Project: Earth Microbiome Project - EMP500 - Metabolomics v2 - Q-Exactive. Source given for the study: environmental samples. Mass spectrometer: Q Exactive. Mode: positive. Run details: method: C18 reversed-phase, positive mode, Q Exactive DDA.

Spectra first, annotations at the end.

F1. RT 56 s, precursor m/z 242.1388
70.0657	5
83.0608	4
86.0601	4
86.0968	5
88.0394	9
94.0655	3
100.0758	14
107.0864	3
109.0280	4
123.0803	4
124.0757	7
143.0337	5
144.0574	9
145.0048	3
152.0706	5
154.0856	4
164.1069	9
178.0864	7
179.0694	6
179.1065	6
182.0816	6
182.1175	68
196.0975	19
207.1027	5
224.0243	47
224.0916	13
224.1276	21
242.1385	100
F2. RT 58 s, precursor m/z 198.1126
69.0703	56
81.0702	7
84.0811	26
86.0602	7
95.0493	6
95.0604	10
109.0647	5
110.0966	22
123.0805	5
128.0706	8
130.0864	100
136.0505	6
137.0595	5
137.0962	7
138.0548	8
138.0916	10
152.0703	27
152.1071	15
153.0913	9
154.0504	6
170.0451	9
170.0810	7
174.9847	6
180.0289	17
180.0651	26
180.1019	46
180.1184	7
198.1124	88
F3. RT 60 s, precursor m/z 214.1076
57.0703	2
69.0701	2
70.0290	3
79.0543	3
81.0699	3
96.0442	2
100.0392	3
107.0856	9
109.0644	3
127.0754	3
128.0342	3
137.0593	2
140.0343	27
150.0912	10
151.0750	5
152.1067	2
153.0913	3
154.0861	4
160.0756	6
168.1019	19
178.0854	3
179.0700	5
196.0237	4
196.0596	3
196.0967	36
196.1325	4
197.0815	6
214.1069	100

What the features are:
F1 (242.1388): Composition C12H20NO4+; not identified further. Confidence 0.96.
Fragment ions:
- 242.1385 C12H20NO4+ (precursor)
- 224.1276 C12H18NO3+ (H2O lost)
- 207.1027 C12H15O3+ (H2O + NH3 lost)
- 196.0975 C10H14NO3+ (C2H6O lost)
- 182.1175 C10H16NO2+ (C2H4O2 lost)
- 182.0816 C9H12NO3+ (C3H8O lost)
- 179.1065 C11H15O2+ (CH5NO2 lost)
- 179.0694 C10H11O3+ (C2H9NO lost)
- 178.0864 C10H12NO2+ (C2H8O2 lost)
- 164.1069 C10H14NO+ (C2H6O3 lost)
- 154.0856 C8H12NO2+ (C4H8O2 lost)
- 152.0706 C8H10NO2+ (C4H10O2 lost)
- 144.0574 C10H8O+•
- 143.0337 C6H7O4+ (C6H13N lost)
- 124.0757 C7H10NO+
- 123.0803 C8H11O+
- 109.0280 C6H5O2+
- 107.0864 C8H11+
- 100.0758 C5H10NO+
- 94.0655 C6H8N+
- 88.0394 C3H6NO2+
- 86.0968 C5H12N+
- 86.0601 C4H8NO+
- 70.0657 C4H8N+
F2 (198.1126): C10H16NO3+; most likely C10H15NO3 as [M+H]+. No structure assigned. Confidence 0.84.
Ranked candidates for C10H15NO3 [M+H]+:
- 1-[[(E)-but-2-enoyl]amino]cyclopentane-1-carboxylic acid, CC=CC(=O)NC1(C(=O)O)CCCC1, p=44%
- 1-(cyclopropanecarbonylamino)cyclopentane-1-carboxylic acid, O=C(NC1(C(=O)O)CCCC1)C1CC1, p=9%
- something else, p=47%
Fragment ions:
- 198.1124 C10H16NO3+ (precursor)
- 180.1019 C10H14NO2+ (H2O lost)
- 170.0810 C8H12NO3+ (C2H4 lost)
- 154.0504 C7H8NO3+ (C3H8 lost)
- 153.0913 C9H13O2+ (CH3NO lost)
- 152.1071 C9H14NO+ (CH2O2 lost)
- 152.0703 C8H10NO2+ (C2H6O lost)
- 138.0916 C8H12NO+ (C2H4O2 lost)
- 138.0548 C7H8NO2+ (C3H8O lost)
- 137.0962 C9H13O+ (CH3NO2 lost)
- 137.0595 C8H9O2+ (C2H7NO lost)
- 130.0864 C6H12NO2+ (C4H4O lost)
- 128.0706 C6H10NO2+ (C4H6O lost)
- 123.0805 C8H11O+ (C2H5NO2 lost)
- 110.0966 C7H12N+ (C3H4O3 lost)
- 109.0647 C7H9O+ (C3H7NO2 lost)
- 95.0493 C6H7O+
- 86.0602 C4H8NO+
- 84.0811 C5H10N+
- 81.0702 C6H9+
- 69.0703 C5H9+
F3 (214.1076): C10H16NO4+; most likely C10H15NO4 as [M+H]+. No structure assigned.
Fragment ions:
- 214.1069 C10H16NO4+ (precursor)
- 197.0815 C10H13O4+ (NH3 lost)
- 196.0967 C10H14NO3+ (H2O lost)
- 179.0700 C10H11O3+ (H2O + NH3 lost)
- 178.0854 C10H12NO2+ (2 H2O lost)
- 168.1019 C9H14NO2+ (CH2O2 lost)
- 160.0756 C10H10NO+ (3 H2O lost)
- 154.0861 C8H12NO2+ (C2H4O2 lost)
- 153.0913 C9H13O2+ (CH3NO2 lost)
- 152.1067 C9H14NO+ (CH2O3 lost)
- 151.0750 C9H11O2+ (CH5NO2 lost)
- 150.0912 C9H12NO+ (CH2O2 + H2O lost)
- 140.0343 C6H6NO3+ (C4H10O lost)
- 137.0593 C8H9O2+ (C2H7NO2 lost)
- 128.0342 C5H6NO3+ (C5H10O lost)
- 127.0754 C7H11O2+ (C3H5NO2 lost)
- 109.0644 C7H9O+
- 107.0856 C8H11+
- 100.0392 C4H6NO2+
- 96.0442 C5H6NO+
- 81.0699 C6H9+
- 79.0543 C6H7+
- 70.0290 C3H4NO+
- 69.0701 C5H9+
- 57.0703 C4H9+
